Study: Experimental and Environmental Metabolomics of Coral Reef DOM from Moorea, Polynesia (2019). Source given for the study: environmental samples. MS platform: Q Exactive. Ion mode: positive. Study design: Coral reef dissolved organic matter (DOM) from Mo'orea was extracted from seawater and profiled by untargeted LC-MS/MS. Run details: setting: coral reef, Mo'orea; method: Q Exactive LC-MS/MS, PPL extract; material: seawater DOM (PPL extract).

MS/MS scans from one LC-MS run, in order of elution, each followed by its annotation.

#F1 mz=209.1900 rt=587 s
pk 81.070 13 C6H9+
pk 83.086 12 C6H11+
pk 85.065 12 C5H9O+
pk 93.070 18 C7H9+
pk 95.086 37 C7H11+
pk 107.086 26 C8H11+
pk 109.101 24 C8H13+
pk 111.081 10 C7H11O+ (loss of C7H14)
pk 121.101 19 C9H13+ (loss of C5H12O)
pk 125.096 24 C8H13O+ (loss of C6H12)
pk 133.101 10
pk 135.117 30 C10H15+ (loss of C4H10O)
pk 149.096 10
pk 149.133 13 C11H17+ (loss of C3H8O)
pk 153.128 31 C10H17O+ (loss of C4H8)
pk 167.143 8 C11H19O+ (loss of C3H6)
pk 191.143 8
pk 209.190 100 precursor
Annotation: Ion formula C14H25O+; adduct and structure open.

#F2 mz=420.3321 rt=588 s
pk 83.086 15 C6H11+
pk 89.060 29
pk 93.070 14 C7H9+
pk 95.086 20 C7H11+
pk 107.070 5 C4H11O3+
pk 107.086 28 C8H11+
pk 109.101 16 C8H13+
pk 119.086 6 C9H11+
pk 121.101 25 C9H13+
pk 133.086 16
pk 135.117 100 C10H15+
pk 149.133 11 C11H17+
pk 151.097 18 C6H15O4+
pk 153.127 11 C10H17O+
pk 191.179 36 C14H23+
pk 195.123 51 C8H19O5+
pk 209.190 6 C14H25O+
pk 266.136 31
Annotation: Likely formula C22H42O6 ([M+NH4]+, ion C22H46NO6+).

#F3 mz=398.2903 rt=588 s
pk 81.070 11 C6H9+
pk 98.096 20 C6H12N+
pk 99.080 4 C6H11O+
pk 116.107 6 C6H14NO+
pk 137.133 4
pk 198.149 28 C11H20NO2+
pk 226.144 100 C12H20NO3+
pk 244.154 65 C12H22NO4+
Annotation: Ion formula C22H40NO5+; adduct and structure open.

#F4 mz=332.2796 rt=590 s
pk 81.070 3
pk 83.086 17 C6H11+
pk 93.070 14 C7H9+
pk 95.086 24 C7H11+
pk 97.065 5 C6H9O+
pk 107.086 22 C8H11+
pk 109.101 17 C8H13+
pk 111.080 4 C7H11O+
pk 119.086 5 C9H11+
pk 121.101 23 C9H13+
pk 123.117 4
pk 125.096 9 C8H13O+
pk 135.117 100 C10H15+
pk 149.133 10 C11H17+
pk 153.128 14 C10H17O+
pk 191.179 33
pk 209.190 8
pk 253.216 4 C16H29O2+ (loss of C2H9NO2)
Annotation: Likely formula C18H34O4 ([M+NH4]+, ion C18H38NO4+).
Structure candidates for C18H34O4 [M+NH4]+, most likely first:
  CC(C)CC(C)(C#CC(C)(CC(C)C)OCCO)OCCO, p=0.29
  none of these, p=0.71

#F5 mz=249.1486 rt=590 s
pk 81.070 4 C6H9+
pk 85.065 100 C5H9O+
pk 95.086 5 C7H11+
pk 107.049 6 C7H7O+
pk 113.023 6 C5H5O3+
pk 121.101 13 C9H13+
pk 135.081 24 C9H11O+
pk 137.133 4 C10H17+
pk 149.060 21 C9H9O2+
pk 175.076 6 C11H11O2+ (loss of C4H10O)
pk 175.112 17 C12H15O+ (loss of C3H6O2)
pk 179.070 28 C10H11O3+ (loss of C5H10)
pk 189.127 5 C13H17O+ (loss of C2H4O2)
pk 193.086 5 C11H13O3+ (loss of C4H8)
pk 213.128 5 C15H17O+ (loss of 2 H2O)
pk 231.138 68 C15H19O2+ (loss of H2O)
pk 232.110 4
pk 249.149 62 precursor
Annotation: Likely formula C15H20O3 ([M+H]+, ion C15H21O3+).

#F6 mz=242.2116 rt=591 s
pk 81.070 59 C6H9+
pk 83.086 41 C6H11+
pk 93.070 13 C7H9+
pk 95.086 100 C7H11+
pk 97.101 64 C7H13+
pk 107.086 21 C8H11+
pk 109.101 64 C8H13+
pk 111.117 17 C8H15+
pk 119.086 16 C9H11+
pk 121.101 18 C9H13+
pk 123.117 35 C9H15+
pk 125.096 16 C8H13O+
pk 133.101 30 C10H13+
pk 147.117 20 C11H15+ (loss of C3H13NO2)
pk 189.164 73 C14H21+ (loss of 2 H2O + NH3)
pk 207.174 36 C14H23O+ (loss of H2O + NH3)
pk 225.185 13 C14H25O2+ (loss of NH3)
pk 242.212 23 precursor
Annotation: Ion formula C14H28NO2+; adduct and structure open.

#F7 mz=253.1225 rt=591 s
pk 95.086 3
pk 105.034 6 C7H5O+
pk 107.086 3
pk 119.086 3
pk 135.117 5
pk 141.091 7
pk 175.075 87 C11H11O2+ (loss of C6H6)
pk 193.101 4 C15H13+ (loss of C2H4O2)
pk 207.081 10 C15H11O+ (loss of C2H6O)
pk 209.190 3
pk 220.089 4
pk 235.112 100 C17H15O+ (loss of H2O)
pk 253.122 67 precursor
Annotation: Likely formula C17H16O2 ([M+H]+, ion C17H17O2+).

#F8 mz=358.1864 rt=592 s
pk 99.044 100 C5H7O2+
pk 121.065 3
pk 149.096 11 C10H13O+
pk 225.112 4 C12H17O4+
pk 269.139 13 C14H21O5+ (loss of C3H7NO2)
pk 326.216 5
Annotation: Likely formula C17H24O7 ([M+NH4]+, ion C17H28NO7+). Class: Carboxylic acids and derivatives.

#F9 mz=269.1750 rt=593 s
pk 95.086 7 C7H11+
pk 107.086 5 C8H11+
pk 109.101 21 C8H13+
pk 125.096 5 C8H13O+
pk 135.081 11 C9H11O+
pk 137.096 11 C9H13O+
pk 139.076 12 C8H11O2+
pk 149.133 13 C11H17+
pk 151.148 14 C11H19+
pk 167.143 9 C11H19O+
pk 174.022 5
pk 175.148 5 C13H19+ (loss of C2H6O4)
pk 191.143 8 C13H19O+ (loss of C2H6O3)
pk 193.159 9 C13H21O+ (loss of C2H4O3)
pk 195.138 100 C12H19O2+ (loss of C3H6O2)
pk 237.149 5 C14H21O3+ (loss of CH4O)
pk 252.097 9
pk 269.174 13 precursor
Annotation: Likely formula C15H24O4 ([M+H]+, ion C15H25O4+).

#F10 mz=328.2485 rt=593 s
pk 81.070 5 C6H9+
pk 85.065 8 C5H9O+
pk 88.112 10
pk 93.070 8 C7H9+
pk 95.086 7 C7H11+
pk 107.085 6 C8H11+
pk 109.101 7 C8H13+
pk 121.101 7 C9H13+
pk 133.101 8 C10H13+
pk 135.117 5 C10H15+
pk 151.112 5 C10H15O+
pk 170.154 76 C10H20NO+
pk 198.149 100 C11H20NO2+
pk 265.180 6 C16H25O3+ (loss of C2H9NO)
pk 275.201 8 C18H27O2+ (loss of 2 H2O + NH3)
pk 293.211 12 C18H29O3+ (loss of H2O + NH3)
pk 311.185 8
pk 311.222 6 C18H31O4+ (loss of NH3)
Annotation: Ion formula C18H34NO4+; adduct and structure open.

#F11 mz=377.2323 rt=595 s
pk 81.070 26 C6H9+
pk 93.070 21 C7H9+
pk 95.086 100 C7H11+
pk 105.070 14 C8H9+
pk 107.086 24 C8H11+
pk 109.065 15 C7H9O+
pk 109.101 20 C8H13+
pk 119.086 19 C9H11+
pk 121.101 20 C9H13+
pk 123.081 28 C8H11O+
pk 135.117 26 C10H15+
pk 136.120 19
pk 143.086 15 C11H11+
pk 145.101 16 C11H13+
pk 159.117 13 C12H15+
pk 161.097 12 C11H13O+
pk 189.091 13 C12H13O2+
pk 377.231 81 precursor
Annotation: Ion formula C22H33O5+; adduct and structure open.

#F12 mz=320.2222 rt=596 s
pk 81.070 36 C6H9+
pk 95.086 23 C7H11+
pk 105.070 20 C8H9+
pk 109.065 26 C7H9O+
pk 113.060 26 C6H9O2+
pk 121.101 27 C9H13+
pk 126.091 21
pk 133.101 23 C10H13+
pk 141.091 20 C8H13O2+
pk 163.112 21 C11H15O+
pk 175.112 26 C12H15O+
pk 234.157 27
pk 243.175 100 C17H23O+ (loss of C2H7NO2)
pk 262.189 76
pk 285.185 27 C19H25O2+ (loss of H2O + NH3)
pk 292.019 31
pk 302.218 34
pk 303.196 34 C19H27O3+ (loss of NH3)
Annotation: Ion formula C19H30NO3+; adduct and structure open.

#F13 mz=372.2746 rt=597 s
pk 81.070 9 C6H9+
pk 84.081 11 C5H10N+
pk 95.086 7 C7H11+
pk 96.081 10 C6H10N+
pk 98.097 17 C6H12N+
pk 114.091 100 C6H12NO+
pk 115.075 8 C6H11O2+
pk 198.149 17 C11H20NO2+
pk 206.118 8
pk 210.149 7 C12H20NO2+
pk 212.128 12 C11H18NO3+
pk 224.129 14
pk 226.144 40 C12H20NO3+
pk 242.139 10 C12H20NO4+
pk 258.170 9 C13H24NO4+
pk 263.164 6
pk 327.160 7
pk 354.312 7
Annotation: Best ion formula, uncertain: C20H38NO5+.

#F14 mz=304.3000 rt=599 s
pk 81.070 2
pk 91.054 43 C7H7+
pk 95.086 2 C7H11+
pk 109.101 1
pk 121.101 1
pk 212.237 23 C14H30N+ (loss of C7H8)
pk 227.143 2
pk 269.153 2
pk 286.187 2
pk 287.164 2
pk 304.300 100 precursor
Annotation: [M]+ of C21H38N: Benzododecinium, CCCCCCCCCCCC[N+](C)(C)Cc1ccccc1, or an isomer much like it. Class: Benzene and substituted derivatives.
Structure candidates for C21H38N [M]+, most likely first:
  Benzododecinium, CCCCCCCCCCCC[N+](C)(C)Cc1ccccc1, p=0.92
  none of these, p=0.08

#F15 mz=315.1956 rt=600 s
pk 81.070 14 C6H9+
pk 95.086 16 C7H11+
pk 101.060 10 C5H9O2+
pk 105.034 19 C7H5O+
pk 109.101 9 C8H13+
pk 111.044 20 C6H7O2+
pk 115.075 6 C6H11O2+
pk 121.101 5 C9H13+
pk 129.055 18 C6H9O3+
pk 147.065 6
pk 149.060 100 C9H9O2+
pk 161.081 5
pk 223.064 8
pk 223.113 5
pk 225.043 10
pk 241.122 5 C16H17O2+ (loss of C4H10O)
pk 297.185 11 C20H25O2+ (loss of H2O)
pk 315.195 19 precursor
Annotation: Ion formula C20H27O3+; adduct and structure open.

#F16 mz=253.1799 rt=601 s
pk 97.028 7 C5H5O2+
pk 123.044 7 C7H7O2+
pk 141.055 43 C7H9O3+
pk 151.112 3
pk 179.086 5
pk 179.107 16 C11H15O2+ (loss of C4H10O)
pk 197.117 100 C11H17O3+ (loss of C4H8)
pk 253.180 19 precursor
Annotation: Likely formula C15H24O3 ([M+H]+, ion C15H25O3+).
Structure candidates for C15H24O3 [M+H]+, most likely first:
  5,7-ditert-butyl-8-oxabicyclo[3.2.1]octane-3,6-dione, CC(C)(C)C1C(=O)C2(C(C)(C)C)CC(=O)CC1O2, p=0.09
  CC(C)(C)CC(=O)C=CC=CC(=O)OC(C)(C)C (in silico), p=0.04
  none of these, p=0.87

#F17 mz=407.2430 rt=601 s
pk 81.070 9 C6H9+
pk 93.070 10 C7H9+
pk 95.086 11 C7H11+
pk 107.086 9 C8H11+
pk 109.101 9 C8H13+
pk 123.117 10 C9H15+
pk 133.101 9 C10H13+
pk 170.154 10
pk 198.149 16
pk 231.102 11 C14H15O3+
pk 259.133 9 C16H19O3+
pk 287.128 31
pk 301.180 47 C19H25O3+
pk 311.200 8 C21H27O2+ (loss of C2H8O4)
pk 329.211 37 C21H29O3+ (loss of C2H6O3)
pk 339.196 14 C22H27O3+ (loss of CH8O3)
pk 357.206 100 C22H29O4+ (loss of CH6O2)
pk 375.217 13 C22H31O5+ (loss of CH4O)
Annotation: Likely formula C23H34O6 ([M+H]+, ion C23H35O6+).

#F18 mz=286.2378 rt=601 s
pk 81.070 9 C6H9+
pk 83.086 5 C6H11+
pk 93.070 5 C7H9+
pk 95.086 15 C7H11+
pk 107.086 6 C8H11+
pk 109.101 12 C8H13+
pk 114.091 11 C6H12NO+
pk 121.101 11 C9H13+
pk 135.117 11 C10H15+
pk 152.143 6 C10H18N+
pk 170.154 8 C10H20NO+
pk 191.180 13 C14H23+ (loss of C2H9NO3)
pk 198.149 12 C11H20NO2+ (loss of C5H12O)
pk 208.206 16 C14H26N+ (loss of C2H6O3)
pk 209.190 9 C14H25O+ (loss of C2H7NO2)
pk 236.201 7 C15H26NO+ (loss of CH6O2)
pk 251.201 5 C16H27O2+ (loss of H2O + NH3)
pk 254.212 100 C15H28NO2+ (loss of CH4O)
Annotation: Ion formula C16H32NO3+; adduct and structure open.

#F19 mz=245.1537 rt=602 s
pk 83.086 6 C6H11+
pk 85.065 14 C5H9O+
pk 100.112 5
pk 129.070 11 C10H9+
pk 142.078 9
pk 143.086 20 C11H11+
pk 157.101 89 C12H13+ (loss of C4H8O2)
pk 161.096 14 C11H13O+ (loss of C5H8O)
pk 167.085 5 C13H11+ (loss of C3H10O2)
pk 171.117 15 C13H15+ (loss of C3H6O2)
pk 185.133 15 C14H17+ (loss of C2H4O2)
pk 199.148 23 C15H19+ (loss of CH2O2)
pk 201.128 9 C14H17O+ (loss of C2H4O)
pk 203.143 7 C14H19O+ (loss of C2H2O)
pk 209.133 6 C16H17+ (loss of 2 H2O)
pk 213.128 7 C15H17O+ (loss of CH4O)
pk 227.143 41 C16H19O+ (loss of H2O)
pk 245.154 100 precursor
Annotation: Ion formula C16H21O2+; adduct and structure open.

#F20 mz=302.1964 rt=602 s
pk 95.086 8 C7H11+
pk 109.065 7 C7H9O+
pk 111.081 19 C7H11O+
pk 139.075 10 C8H11O2+
pk 141.091 14 C8H13O2+
pk 151.075 16 C9H11O2+
pk 163.148 7 C12H19+
pk 165.127 8 C11H17O+
pk 167.107 60 C10H15O2+
pk 169.086 44 C9H13O3+
pk 179.143 25 C12H19O+
pk 197.154 25 C12H21O2+
pk 207.138 20 C13H19O2+ (loss of C2H9NO3)
pk 211.133 52 C12H19O3+ (loss of C3H9NO2)
pk 225.149 61 C13H21O3+ (loss of C2H7NO2)
pk 253.144 100 C14H21O4+ (loss of CH7NO)
pk 267.159 54 C15H23O4+ (loss of H2O + NH3)
pk 285.170 10 C15H25O5+ (loss of NH3)
Annotation: Ion formula C15H28NO5+; adduct and structure open.

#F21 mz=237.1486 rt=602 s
pk 89.060 9
pk 95.086 8 C7H11+
pk 107.086 12 C8H11+
pk 119.086 9 C9H11+
pk 121.101 12 C9H13+
pk 127.075 12 C7H11O2+
pk 135.081 9 C9H11O+
pk 153.091 38 C9H13O2+ (loss of C5H8O)
pk 159.117 8 C12H15+ (loss of C2H6O3)
pk 161.133 17 C12H17+ (loss of C2H4O3)
pk 173.133 13 C13H17+ (loss of CH2O2 + H2O)
pk 175.148 11 C13H19+ (loss of CH2O3)
pk 191.143 9 C13H19O+ (loss of CH2O2)
pk 201.164 15
pk 209.154 17 C13H21O2+ (loss of CO)
pk 219.138 25 C14H19O2+ (loss of H2O)
pk 219.174 11
pk 237.149 100 precursor
Annotation: Likely formula C14H20O3 ([M+H]+, ion C14H21O3+).

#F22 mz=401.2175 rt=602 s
pk 81.070 11 C6H9+
pk 85.065 8 C5H9O+
pk 93.070 8 C7H9+
pk 95.086 14 C7H11+
pk 105.070 7 C8H9+
pk 107.086 12 C8H11+
pk 109.065 9 C7H9O+
pk 109.101 12 C8H13+
pk 119.086 8 C9H11+
pk 121.102 10 C9H13+
pk 123.081 9 C8H11O+
pk 133.101 8 C10H13+
pk 139.003 47
pk 157.013 100 C6H5O5+
pk 159.117 9 C12H15+
pk 213.076 13 C10H13O5+
pk 341.197 22 C18H29O6+ (loss of C2H4O2)
pk 383.217 9
Annotation: Ion formula C20H33O8+; adduct and structure open.

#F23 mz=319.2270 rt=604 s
pk 81.070 19 C6H9+
pk 95.086 29 C7H11+
pk 107.086 18 C8H11+
pk 109.101 24 C8H13+
pk 119.086 14 C9H11+
pk 121.101 25 C9H13+
pk 133.101 15 C10H13+
pk 159.117 14 C12H15+
pk 161.133 13 C12H17+
pk 173.133 24 C13H17+
pk 207.138 24 C13H19O2+
pk 217.159 34 C15H21O+
pk 219.138 27 C14H19O2+
pk 245.154 31 C16H21O2+ (loss of C4H10O)
pk 283.205 19 C20H27O+ (loss of 2 H2O)
pk 289.216 30 C19H29O2+ (loss of CH2O)
pk 301.216 100 C20H29O2+ (loss of H2O)
pk 319.226 56 precursor
Annotation: Ion formula C20H31O3+; adduct and structure open.

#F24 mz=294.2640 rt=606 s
pk 85.101 21 C6H13+
pk 89.060 100
pk 107.070 6 C4H11O3+
pk 133.086 29
pk 151.097 75 C6H15O4+
pk 171.138 3
pk 277.239 27
Annotation: Likely formula C15H32O4 ([M+NH4]+, ion C15H36NO4+). Class: Organooxygen compounds.
Structure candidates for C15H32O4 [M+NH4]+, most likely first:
  2-[2-(2-nonoxyethoxy)ethoxy]ethanol, CCCCCCCCCOCCOCCOCCO, p=0.45
  2-[2-[2-(7-methyloctoxy)ethoxy]ethoxy]ethanol, CC(C)CCCCCCOCCOCCOCCO, p=0.04
  none of these, p=0.51

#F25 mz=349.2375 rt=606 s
pk 95.086 9 C7H11+
pk 107.086 11 C8H11+
pk 109.101 14 C8H13+
pk 121.101 9 C9H13+
pk 135.117 25 C10H15+
pk 145.101 11 C11H13+
pk 159.117 72 C12H15+
pk 173.133 10 C13H17+
pk 185.133 14 C14H17+
pk 187.148 12 C14H19+
pk 201.164 13 C15H21+
pk 243.211 100 C18H27+
pk 253.195 21 C19H25+ (loss of C2H8O4)
pk 271.206 32 C19H27O+ (loss of C2H6O3)
pk 289.216 37 C19H29O2+ (loss of C2H4O2)
pk 299.201 34 C20H27O2+ (loss of CH6O2)
pk 317.211 11 C20H29O3+ (loss of CH4O)
pk 331.227 17 C21H31O3+ (loss of H2O)
Annotation: Likely formula C21H32O4 ([M+H]+, ion C21H33O4+).

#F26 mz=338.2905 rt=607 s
pk 81.070 5 C6H9+
pk 85.101 19 C6H13+
pk 89.060 100
pk 95.086 5 C7H11+
pk 107.070 6 C4H11O3+
pk 109.101 4 C8H13+
pk 123.117 4 C9H15+
pk 133.086 42
pk 151.097 6 C6H15O4+
pk 171.138 17 C10H19O2+
pk 177.113 10
pk 195.123 42 C8H19O5+
pk 215.201 4
pk 275.201 8
pk 303.196 5
pk 303.233 8
pk 321.211 4
pk 321.264 44 C17H37O5+ (loss of NH3)
Annotation: Likely formula C17H36O5 ([M+NH4]+, ion C17H40NO5+). Class: Organooxygen compounds.
Structure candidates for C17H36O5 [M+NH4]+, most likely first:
  2-[2-[2-(2-nonoxyethoxy)ethoxy]ethoxy]ethanol, CCCCCCCCCOCCOCCOCCOCCO, p=0.34
  2-[2-[2-[2-(7-methyloctoxy)ethoxy]ethoxy]ethoxy]ethanol, CC(C)CCCCCCOCCOCCOCCOCCO, p=0.06
  none of these, p=0.60

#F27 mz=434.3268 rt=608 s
pk 81.070 3
pk 85.065 4
pk 93.070 7 C7H9+
pk 95.086 4 C7H11+
pk 107.086 3
pk 109.101 3
pk 112.112 100 C7H14N+
pk 159.117 3
pk 170.154 6 C10H20NO+
pk 177.127 5 C12H17O+
pk 198.149 11 C11H20NO2+
pk 199.152 7
pk 398.307 9 C26H40NO2+ (loss of 2 H2O)
pk 416.317 35 C26H42NO3+ (loss of H2O)
pk 434.328 80 precursor
Annotation: Ion formula C26H44NO4+; adduct and structure open. Class: Steroids and steroid derivatives.

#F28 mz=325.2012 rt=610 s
pk 111.044 5 C6H7O2+
pk 153.055 8 C8H9O3+
pk 181.050 5 C9H9O4+
pk 191.107 6 C12H15O2+
pk 209.117 100 C12H17O3+
pk 237.112 95 C13H17O4+ (loss of C5H12O)
pk 269.138 21 C14H21O5+ (loss of C4H8)
pk 293.175 9 C17H25O4+ (loss of CH4O)
pk 325.204 4 precursor
Annotation: Best ion formula, uncertain: C18H29O5+.

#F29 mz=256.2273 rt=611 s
pk 81.070 71 C6H9+
pk 83.086 48 C6H11+
pk 95.086 100 C7H11+
pk 97.101 67 C7H13+
pk 107.086 16 C8H11+
pk 109.101 54 C8H13+
pk 111.117 27 C8H15+
pk 119.086 14 C9H11+
pk 121.101 42 C9H13+
pk 123.117 27 C9H15+
pk 133.101 24 C10H13+
pk 135.117 14 C10H15+
pk 137.132 17 C10H17+
pk 139.112 20 C9H15O+
pk 147.117 26
pk 203.180 60 C15H23+ (loss of 2 H2O + NH3)
pk 221.190 37 C15H25O+ (loss of H2O + NH3)
pk 256.227 27 precursor
Annotation: Ion formula C15H30NO2+; adduct and structure open.
